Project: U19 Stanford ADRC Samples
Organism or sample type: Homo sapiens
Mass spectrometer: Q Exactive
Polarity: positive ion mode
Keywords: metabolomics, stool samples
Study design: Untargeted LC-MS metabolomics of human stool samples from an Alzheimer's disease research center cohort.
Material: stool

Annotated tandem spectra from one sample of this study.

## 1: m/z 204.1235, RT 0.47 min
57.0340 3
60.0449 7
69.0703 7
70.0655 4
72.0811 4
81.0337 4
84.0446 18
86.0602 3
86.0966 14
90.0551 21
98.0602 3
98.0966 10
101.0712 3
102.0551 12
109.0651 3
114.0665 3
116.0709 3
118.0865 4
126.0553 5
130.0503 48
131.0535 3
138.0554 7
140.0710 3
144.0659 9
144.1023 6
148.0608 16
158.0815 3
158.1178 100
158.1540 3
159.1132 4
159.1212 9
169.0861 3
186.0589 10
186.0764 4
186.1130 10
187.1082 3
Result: The ion is C9H18NO4+. Likely class: Carboxylic acids and derivatives. (p = 1.00).
Annotated peaks: 60.0449 C2H6NO+; 69.0703 C5H9+; 72.0811 C4H10N+; 81.0337 C5H5O+; 84.0446 C4H6NO+; 86.0966 C5H12N+; 90.0551 C3H8NO2+; 98.0966 C6H12N+; 102.0551 C4H8NO2+; 118.0865 C5H12NO2+ (loss of C4H6O2); 126.0553 C6H8NO2+ (loss of C3H10O2); 130.0503 C5H8NO3+ (loss of C4H10O); 138.0554 C7H8NO2+ (loss of C2H10O2); 144.0659 C6H10NO3+ (loss of C3H8O); 144.1023 C7H14NO2+ (loss of C2H4O2); 148.0608 C5H10NO4+ (loss of C4H8); 158.1178 C8H16NO2+ (loss of CH2O2); 186.1130 C9H16NO3+ (loss of H2O)

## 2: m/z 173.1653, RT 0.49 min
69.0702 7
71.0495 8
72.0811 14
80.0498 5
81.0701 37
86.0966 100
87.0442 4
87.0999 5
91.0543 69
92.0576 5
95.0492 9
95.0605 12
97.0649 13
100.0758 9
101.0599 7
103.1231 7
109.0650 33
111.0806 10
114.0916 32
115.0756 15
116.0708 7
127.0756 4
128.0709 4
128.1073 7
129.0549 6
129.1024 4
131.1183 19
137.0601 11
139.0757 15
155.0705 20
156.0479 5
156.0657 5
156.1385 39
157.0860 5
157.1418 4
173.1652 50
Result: C9H21N2O+; most likely C9H20N2O as [M+H]+. No structure assigned. (p = 0.98).
Annotated peaks: 69.0702 C5H9+; 71.0495 C4H7O+; 72.0811 C4H10N+; 80.0498 C5H6N+ (loss of C4H15NO); 81.0701 C6H9+ (loss of C3H12N2O); 86.0966 C5H12N+ (loss of C4H9NO); 91.0543 C7H7+ (loss of C2H14N2O); 95.0492 C6H7O+ (loss of C3H14N2); 100.0758 C5H10NO+ (loss of C4H11N); 103.1231 C5H15N2+ (loss of C4H6O); 114.0916 C6H12NO+ (loss of C3H9N); 128.1073 C7H14NO+ (loss of C2H7N); 129.1024 C6H13N2O+ (loss of C3H8); 131.1183 C6H15N2O+ (loss of C3H6); 156.1385 C9H18NO+ (loss of NH3); 173.1652 C9H21N2O+ (precursor)

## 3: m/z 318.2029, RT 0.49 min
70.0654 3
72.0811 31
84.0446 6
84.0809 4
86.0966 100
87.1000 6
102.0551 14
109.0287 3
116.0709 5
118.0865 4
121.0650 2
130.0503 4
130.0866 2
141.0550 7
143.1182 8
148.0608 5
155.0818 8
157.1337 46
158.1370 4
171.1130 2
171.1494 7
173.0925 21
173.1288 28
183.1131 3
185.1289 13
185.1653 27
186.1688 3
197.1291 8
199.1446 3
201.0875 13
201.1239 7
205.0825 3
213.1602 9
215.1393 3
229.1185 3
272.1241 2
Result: C14H28N3O5+; most likely C14H27N3O5 as [M+H]+. No structure assigned. Likely class: Polypeptides. (p = 0.98).
Annotated peaks: 72.0811 C4H10N+; 84.0446 C4H6NO+; 84.0809 C5H10N+; 86.0966 C5H12N+; 102.0551 C4H8NO2+; 116.0709 C5H10NO2+; 141.0550 C7H9O3+; 143.1182 C7H15N2O+; 148.0608 C5H10NO4+; 155.0818 C7H11N2O2+; 157.1337 C8H17N2O+; 171.1494 C9H19N2O+; 173.0925 C7H13N2O3+; 173.1288 C8H17N2O2+; 185.1289 C9H17N2O2+; 185.1653 C10H21N2O+; 197.1291 C10H17N2O2+; 201.0875 C8H13N2O4+; 201.1239 C9H17N2O3+; 213.1602 C11H21N2O2+

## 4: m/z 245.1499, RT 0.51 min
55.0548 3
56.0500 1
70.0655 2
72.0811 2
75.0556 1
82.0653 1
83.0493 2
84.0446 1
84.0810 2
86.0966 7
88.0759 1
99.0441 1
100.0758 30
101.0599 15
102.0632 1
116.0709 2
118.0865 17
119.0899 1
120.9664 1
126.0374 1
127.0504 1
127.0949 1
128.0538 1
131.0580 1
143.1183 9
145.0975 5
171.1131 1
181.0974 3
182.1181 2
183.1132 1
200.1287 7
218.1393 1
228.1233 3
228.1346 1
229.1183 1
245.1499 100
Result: The ion is C11H21N2O4+. (p = 0.98).
Annotated peaks: 55.0548 C4H7+; 56.0500 C3H6N+; 70.0655 C4H8N+; 72.0811 C4H10N+; 83.0493 C5H7O+; 84.0810 C5H10N+; 86.0966 C5H12N+; 100.0758 C5H10NO+; 101.0599 C5H9O2+; 116.0709 C5H10NO2+; 118.0865 C5H12NO2+; 143.1183 C7H15N2O+; 145.0975 C6H13N2O2+; 171.1131 C8H15N2O2+ (loss of C3H6O2); 181.0974 C9H13N2O2+ (loss of C2H8O2); 182.1181 C10H16NO2+ (loss of CH5NO2); 183.1132 C9H15N2O2+ (loss of C2H6O2); 200.1287 C10H18NO3+ (loss of CH3NO); 228.1233 C11H18NO4+ (loss of NH3); 245.1499 C11H21N2O4+ (precursor)

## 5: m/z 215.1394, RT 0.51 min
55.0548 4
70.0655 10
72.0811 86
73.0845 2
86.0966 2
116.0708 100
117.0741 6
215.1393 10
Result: [M+H]+ of Valylproline (C10H18N2O3); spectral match. CC(C)C(N)C(=O)N1CCCC1C(=O)O. Class: Organic acids and derivatives / Carboxylic acids and derivatives.
Annotated peaks: 55.0548 C4H7+; 70.0655 C4H8N+ pyrrolinium (proline/pyrrolidine immonium); 72.0811 C4H10N+ valine immonium; 86.0966 C5H12N+; 116.0708 C5H10NO2+ (*N1CCCC1C(=O)O); 215.1393 C10H19N2O3+ (precursor)

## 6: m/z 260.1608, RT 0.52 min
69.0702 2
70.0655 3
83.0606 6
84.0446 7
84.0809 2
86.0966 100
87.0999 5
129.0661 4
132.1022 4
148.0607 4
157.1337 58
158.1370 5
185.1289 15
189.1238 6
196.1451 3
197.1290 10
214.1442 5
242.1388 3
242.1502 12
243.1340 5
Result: C11H22N3O4+; most likely C11H21N3O4 as [M+H]+. No structure assigned. (p = 0.95).
Annotated peaks: 83.0606 C4H7N2+; 84.0446 C4H6NO+; 86.0966 C5H12N+; 132.1022 C6H14NO2+; 148.0607 C5H10NO4+; 157.1337 C8H17N2O+; 185.1289 C9H17N2O2+ (loss of C2H5NO2); 189.1238 C8H17N2O3+ (loss of C3H5NO); 197.1290 C10H17N2O2+ (loss of CH5NO2); 242.1502 C11H20N3O3+ (loss of H2O); 243.1340 C11H19N2O4+ (loss of NH3)

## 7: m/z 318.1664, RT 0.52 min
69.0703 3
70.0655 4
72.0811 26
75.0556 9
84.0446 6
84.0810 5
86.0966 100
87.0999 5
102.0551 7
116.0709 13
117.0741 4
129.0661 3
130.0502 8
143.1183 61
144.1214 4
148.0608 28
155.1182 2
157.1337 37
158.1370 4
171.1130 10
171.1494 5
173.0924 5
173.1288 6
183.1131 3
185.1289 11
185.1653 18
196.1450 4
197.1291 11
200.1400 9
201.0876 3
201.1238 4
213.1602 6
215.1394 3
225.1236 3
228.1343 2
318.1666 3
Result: C13H24N3O6+; most likely C13H23N3O6 as [M+H]+. No structure assigned. Likely class: Polypeptides. (p = 0.99).
Annotated peaks: 72.0811 C4H10N+; 75.0556 C2H7N2O+; 84.0446 C4H6NO+; 84.0810 C5H10N+; 86.0966 C5H12N+; 102.0551 C4H8NO2+; 116.0709 C5H10NO2+; 130.0502 C5H8NO3+; 143.1183 C7H15N2O+; 148.0608 C5H10NO4+; 157.1337 C8H17N2O+; 171.1130 C8H15N2O2+; 171.1494 C9H19N2O+; 173.0924 C7H13N2O3+; 173.1288 C8H17N2O2+; 185.1289 C9H17N2O2+; 185.1653 C10H21N2O+; 196.1450 C10H18N3O+; 197.1291 C10H17N2O2+; 200.1400 C9H18N3O2+; 213.1602 C11H21N2O2+; 318.1666 C13H24N3O6+ (precursor)

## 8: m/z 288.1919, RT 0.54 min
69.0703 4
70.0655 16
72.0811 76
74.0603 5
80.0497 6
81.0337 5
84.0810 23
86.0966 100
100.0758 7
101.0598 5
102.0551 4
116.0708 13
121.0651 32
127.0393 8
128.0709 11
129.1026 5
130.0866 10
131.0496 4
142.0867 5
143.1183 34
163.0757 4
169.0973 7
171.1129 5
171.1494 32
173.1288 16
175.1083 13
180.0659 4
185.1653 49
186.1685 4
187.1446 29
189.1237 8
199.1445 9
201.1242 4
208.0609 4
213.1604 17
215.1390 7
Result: C13H26N3O4+; most likely C13H25N3O4 as [M+H]+. No structure assigned. (p = 0.96).
Annotated peaks: 69.0703 C5H9+; 70.0655 C4H8N+; 72.0811 C4H10N+; 74.0603 C3H8NO+; 80.0497 C5H6N+; 81.0337 C5H5O+; 84.0810 C5H10N+; 86.0966 C5H12N+; 100.0758 C5H10NO+; 101.0598 C5H9O2+; 102.0551 C4H8NO2+; 116.0708 C5H10NO2+; 121.0651 C8H9O+; 127.0393 C6H7O3+; 128.0709 C6H10NO2+; 129.1026 C6H13N2O+; 130.0866 C6H12NO2+; 142.0867 C7H12NO2+; 143.1183 C7H15N2O+; 163.0757 C10H11O2+; 169.0973 C8H13N2O2+; 171.1129 C8H15N2O2+; 171.1494 C9H19N2O+; 173.1288 C8H17N2O2+; 175.1083 C7H15N2O3+; 185.1653 C10H21N2O+; 187.1446 C9H19N2O2+; 189.1237 C8H17N2O3+ (loss of C5H9NO); 199.1445 C10H19N2O2+ (loss of C3H7NO2); 201.1242 C9H17N2O3+ (loss of C4H9NO); 213.1604 C11H21N2O2+ (loss of C2H5NO2); 215.1390 C10H19N2O3+ (loss of C3H7NO)

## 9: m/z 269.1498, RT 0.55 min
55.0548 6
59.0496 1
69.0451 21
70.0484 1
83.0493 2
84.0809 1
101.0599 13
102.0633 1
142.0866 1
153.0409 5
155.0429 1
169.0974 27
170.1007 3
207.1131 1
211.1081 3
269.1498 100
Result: Ion formula probably C13H21N2O4+. (p = 0.69).
Structure candidates for C13H21N2O4 [M]+, most likely first: 0.17 O=C(O)CCCCn1cc[n+](CCCCC(=O)O)c1 (in silico); 0.83 none of these
Annotated peaks: 55.0548 C4H7+; 69.0451 C3H5N2+; 83.0493 C5H7O+; 101.0599 C5H9O2+; 169.0974 C8H13N2O2+; 211.1081 C10H15N2O3+ (loss of C3H6O); 269.1498 C13H21N2O4+ (precursor)

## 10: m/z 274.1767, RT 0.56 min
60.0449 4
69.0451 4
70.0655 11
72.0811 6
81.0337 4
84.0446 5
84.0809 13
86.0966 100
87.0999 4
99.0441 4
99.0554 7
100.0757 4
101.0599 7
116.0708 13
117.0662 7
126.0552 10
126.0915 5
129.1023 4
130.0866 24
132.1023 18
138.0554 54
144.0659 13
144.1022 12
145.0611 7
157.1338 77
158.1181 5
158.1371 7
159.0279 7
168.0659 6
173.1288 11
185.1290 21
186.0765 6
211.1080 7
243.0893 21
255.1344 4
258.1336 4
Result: C12H24N3O4+; most likely C12H23N3O4 as [M+H]+. No structure assigned. (p = 0.97).
Annotated peaks: 60.0449 C2H6NO+; 70.0655 C4H8N+; 72.0811 C4H10N+; 84.0446 C4H6NO+; 84.0809 C5H10N+; 86.0966 C5H12N+; 99.0554 C4H7N2O+; 101.0599 C5H9O2+; 116.0708 C5H10NO2+; 117.0662 C4H9N2O2+; 126.0552 C6H8NO2+; 126.0915 C7H12NO+; 130.0866 C6H12NO2+; 132.1023 C6H14NO2+; 138.0554 C7H8NO2+; 144.0659 C6H10NO3+; 144.1022 C7H14NO2+; 145.0611 C5H9N2O3+; 157.1338 C8H17N2O+; 158.1181 C8H16NO2+; 173.1288 C8H17N2O2+; 185.1290 C9H17N2O2+ (loss of C3H7NO2); 186.0765 C8H12NO4+ (loss of C4H12N2); 211.1080 C10H15N2O3+ (loss of C2H9NO)

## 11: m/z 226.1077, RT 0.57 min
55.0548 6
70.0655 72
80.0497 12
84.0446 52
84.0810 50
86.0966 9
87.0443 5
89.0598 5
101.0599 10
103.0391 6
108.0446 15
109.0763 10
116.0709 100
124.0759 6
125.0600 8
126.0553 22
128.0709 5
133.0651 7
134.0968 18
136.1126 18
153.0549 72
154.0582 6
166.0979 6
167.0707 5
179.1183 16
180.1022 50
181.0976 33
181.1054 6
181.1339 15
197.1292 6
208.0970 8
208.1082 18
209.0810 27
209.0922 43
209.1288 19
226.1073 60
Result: C11H16NO4+; most likely C11H15NO4 as [M+H]+. No structure assigned. (p = 0.95).
Structure candidates for C11H15NO4 [M+H]+, most likely first: 0.12 3-methoxy-alpha-methyl-tyrosine, COc1cc(CC(C)(N)C(=O)O)ccc1O; 0.88 none of these
Annotated peaks: 55.0548 C4H7+; 70.0655 C4H8N+; 80.0497 C5H6N+; 84.0446 C4H6NO+; 84.0810 C5H10N+; 86.0966 C5H12N+; 87.0443 C4H7O2+; 89.0598 C4H9O2+; 101.0599 C5H9O2+; 103.0391 C4H7O3+; 108.0446 C6H6NO+; 116.0709 C5H10NO2+; 124.0759 C7H10NO+; 125.0600 C7H9O2+; 126.0553 C6H8NO2+; 128.0709 C6H10NO2+ (loss of C5H6O2); 133.0651 C9H9O+ (loss of C2H7NO3); 134.0968 C9H12N+ (loss of C2H4O4); 136.1126 C9H14N+ (loss of C2H2O4); 153.0549 C8H9O3+ (loss of C3H7NO); 167.0707 C9H11O3+ (loss of C2H5NO); 180.1022 C10H14NO2+ (loss of CH2O2); 208.0970 C11H14NO3+ (loss of H2O); 209.0810 C11H13O4+ (loss of NH3); 226.1073 C11H16NO4+ (precursor)

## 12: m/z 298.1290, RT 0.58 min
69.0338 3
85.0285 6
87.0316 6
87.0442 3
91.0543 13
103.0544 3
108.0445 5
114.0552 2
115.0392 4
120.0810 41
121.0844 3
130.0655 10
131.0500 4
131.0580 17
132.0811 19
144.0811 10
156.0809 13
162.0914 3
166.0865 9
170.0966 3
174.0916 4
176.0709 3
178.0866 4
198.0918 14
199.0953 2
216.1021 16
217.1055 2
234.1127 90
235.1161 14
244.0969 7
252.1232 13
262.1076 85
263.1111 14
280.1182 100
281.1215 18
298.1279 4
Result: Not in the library, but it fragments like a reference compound (O=CC(NC(Cc1ccccc1)C(=O)O)C(O)C(O)C(O)CO) offset by -30.0106 = -CH2O. Formula C14H19NO6, [M+H]+. The link is tentative.
Annotated peaks: 69.0338 C4H5O+; 85.0285 C4H5O2+; 87.0442 C4H7O2+; 91.0543 C7H7+; 103.0544 C8H7+; 114.0552 C5H8NO2+; 120.0810 C8H10N+; 130.0655 C9H8N+; 131.0500 C9H7O+; 132.0811 C9H10N+; 144.0811 C10H10N+; 156.0809 C11H10N+; 162.0914 C10H12NO+; 166.0865 C9H12NO2+; 170.0966 C12H12N+; 174.0916 C11H12NO+; 178.0866 C10H12NO2+; 198.0918 C13H12NO+; 216.1021 C13H14NO2+ (loss of CH6O4); 234.1127 C13H16NO3+ (loss of CH2O2 + H2O); 244.0969 C14H14NO3+ (loss of 3 H2O); 252.1232 C13H18NO4+ (loss of CH2O2); 262.1076 C14H16NO4+ (loss of 2 H2O); 280.1182 C14H18NO5+ (loss of H2O); 298.1279 C14H20NO6+ (precursor)

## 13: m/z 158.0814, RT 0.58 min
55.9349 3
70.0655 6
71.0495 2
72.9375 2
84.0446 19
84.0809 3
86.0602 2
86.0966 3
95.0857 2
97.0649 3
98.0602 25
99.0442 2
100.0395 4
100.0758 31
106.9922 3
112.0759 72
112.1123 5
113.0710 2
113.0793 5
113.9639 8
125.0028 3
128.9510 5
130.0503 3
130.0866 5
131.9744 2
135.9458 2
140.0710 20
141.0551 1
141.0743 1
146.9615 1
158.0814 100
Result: C7H12NO3+; most likely C7H11NO3 as [M+H]+. No structure assigned. (p = 0.85).
Structure candidates for C7H11NO3 [M+H]+, most likely first: 0.16 1-ethyl-5-oxopyrrolidine-2-carboxylic acid, CCN1C(=O)CCC1C(=O)O; 0.03 N-acetylproline, CC(=O)N1CCCC1C(=O)O; 0.81 none of these
Annotated peaks: 70.0655 C4H8N+ (loss of C3H4O3); 84.0446 C4H6NO+ (loss of C3H6O2); 86.0966 C5H12N+ (loss of C2O3); 97.0649 C6H9O+ (loss of CH3NO2); 98.0602 C5H8NO+ (loss of C2H4O2); 100.0395 C4H6NO2+ (loss of C3H6O); 100.0758 C5H10NO+ (loss of C2H2O2); 112.0759 C6H10NO+ (loss of CH2O2); 130.0503 C5H8NO3+ (loss of C2H4); 130.0866 C6H12NO2+ (loss of CO); 140.0710 C7H10NO2+ (loss of H2O); 158.0814 C7H12NO3+ (precursor)

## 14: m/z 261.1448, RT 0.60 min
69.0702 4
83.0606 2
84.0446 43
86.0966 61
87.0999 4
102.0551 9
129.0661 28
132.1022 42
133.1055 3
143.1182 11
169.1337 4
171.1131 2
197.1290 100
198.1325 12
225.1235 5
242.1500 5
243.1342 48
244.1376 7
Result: C11H21N2O5+; most likely C11H20N2O5 as [M+H]+. No structure assigned. Likely class: Carboxylic acids and derivatives. (p = 0.99).
Structure candidates for C11H20N2O5 [M+H]+, most likely first: 0.43 glutamylisoleucine, CCC(C)C(NC(=O)C(N)CCC(=O)O)C(=O)O; 0.03 Glu-Leu, CC(C)CC(NC(=O)C(N)CCC(=O)O)C(=O)O; 0.03 gamma-Glu-Ile, CCC(C)C(NC(=O)CCC(N)C(=O)O)C(=O)O; 0.51 none of these
Annotated peaks: 84.0446 C4H6NO+; 86.0966 C5H12N+; 102.0551 C4H8NO2+; 129.0661 C5H9N2O2+; 132.1022 C6H14NO2+; 143.1182 C7H15N2O+; 197.1290 C10H17N2O2+ (loss of CH2O2 + H2O); 225.1235 C11H17N2O3+ (loss of 2 H2O); 243.1342 C11H19N2O4+ (loss of H2O)

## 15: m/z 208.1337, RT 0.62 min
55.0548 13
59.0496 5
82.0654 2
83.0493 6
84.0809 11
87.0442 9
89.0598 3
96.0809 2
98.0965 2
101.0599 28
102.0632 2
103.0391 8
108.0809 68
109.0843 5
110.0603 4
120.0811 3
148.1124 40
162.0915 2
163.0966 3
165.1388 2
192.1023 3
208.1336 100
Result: The ion is C12H18NO2+. (p = 1.00).
Annotated peaks: 55.0548 C4H7+; 59.0496 C3H7O+; 83.0493 C5H7O+; 84.0809 C5H10N+; 87.0442 C4H7O2+; 101.0599 C5H9O2+; 108.0809 C7H10N+; 110.0603 C6H8NO+ (loss of C6H10O); 148.1124 C10H14N+ (loss of C2H4O2); 192.1023 C11H14NO2+ (loss of CH4); 208.1336 C12H18NO2+ (precursor)

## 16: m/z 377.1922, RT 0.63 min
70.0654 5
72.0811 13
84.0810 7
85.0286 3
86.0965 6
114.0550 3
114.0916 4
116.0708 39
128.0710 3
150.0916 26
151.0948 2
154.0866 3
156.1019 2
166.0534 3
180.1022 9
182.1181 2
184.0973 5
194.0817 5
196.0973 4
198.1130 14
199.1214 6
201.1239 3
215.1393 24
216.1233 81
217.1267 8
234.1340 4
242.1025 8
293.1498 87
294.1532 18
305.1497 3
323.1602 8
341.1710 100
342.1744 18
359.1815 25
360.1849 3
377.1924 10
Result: C16H29N2O8+; most likely C16H28N2O8 as [M+H]+. No structure assigned. Likely class: Carboxylic acids and derivatives. (p = 0.90).
Structure candidates for C16H28N2O8 [M+H]+, most likely first: 0.09 CC(C)C(NCC(=O)C(O)C(O)C(O)CO)C(=O)N1CCCC1C(=O)O (in silico); 0.05 CC(C)C(NCC1(O)OC(CO)C(O)C1O)C(=O)N1CCCC1C(=O)O (in silico); 0.86 none of these
Annotated peaks: 70.0654 C4H8N+; 72.0811 C4H10N+; 84.0810 C5H10N+; 86.0965 C5H12N+; 116.0708 C5H10NO2+; 150.0916 C9H12NO+; 180.1022 C10H14NO2+; 184.0973 C9H14NO3+; 194.0817 C10H12NO3+; 198.1130 C10H16NO3+; 215.1393 C10H19N2O3+; 216.1233 C10H18NO4+; 242.1025 C11H16NO5+; 293.1498 C15H21N2O4+ (loss of CH8O4); 323.1602 C16H23N2O5+ (loss of 3 H2O); 341.1710 C16H25N2O6+ (loss of 2 H2O); 359.1815 C16H27N2O7+ (loss of H2O); 377.1924 C16H29N2O8+ (precursor)

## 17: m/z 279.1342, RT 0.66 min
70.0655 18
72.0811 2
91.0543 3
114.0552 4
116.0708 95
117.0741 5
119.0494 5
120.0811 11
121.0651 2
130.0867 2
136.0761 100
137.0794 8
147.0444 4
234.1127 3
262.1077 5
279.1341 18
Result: C14H18N2O4, seen as [M+H]+. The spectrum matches tyrosyl-proline, NC(Cc1ccc(O)cc1)C(=O)N1CCCC1C(=O)O (MSI level 2). Compound class: Carboxylic acids and derivatives.
Annotated peaks: 70.0655 C4H8N+ pyrrolinium (proline/pyrrolidine immonium); 72.0811 C4H10N+; 91.0543 C7H7+ benzyl/tropylium; 114.0552 C5H8NO2+ (*N1CCCC1C(=O)O); 116.0708 C5H10NO2+ (*N1CCCC1C(=O)O); 119.0494 C8H7O+; 120.0811 C8H10N+ phenylalanine immonium; 121.0651 C8H9O+; 136.0761 C8H10NO+ tyrosine immonium; 147.0444 C9H7O2+; 234.1127 C13H16NO3+ (loss of CH3NO); 262.1077 C14H16NO4+ (loss of NH3); 279.1341 C14H19N2O4+ (precursor)

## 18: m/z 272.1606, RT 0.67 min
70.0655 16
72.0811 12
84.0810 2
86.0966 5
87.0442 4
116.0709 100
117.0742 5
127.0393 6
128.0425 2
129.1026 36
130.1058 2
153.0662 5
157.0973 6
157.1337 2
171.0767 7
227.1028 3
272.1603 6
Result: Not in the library, but it fragments like Valylproline (CC(C)C(N)C(=O)N1CCCC1C(=O)O) offset by +57.0215 = +C2H3NO. So [M+H]+ of C12H21N3O4. The scaffold is a hypothesis.
Annotated peaks: 70.0655 C4H8N+; 72.0811 C4H10N+; 84.0810 C5H10N+; 86.0966 C5H12N+; 116.0709 C5H10NO2+; 129.1026 C6H13N2O+; 227.1028 C10H15N2O4+ (loss of C2H7N); 272.1603 C12H22N3O4+ (precursor)
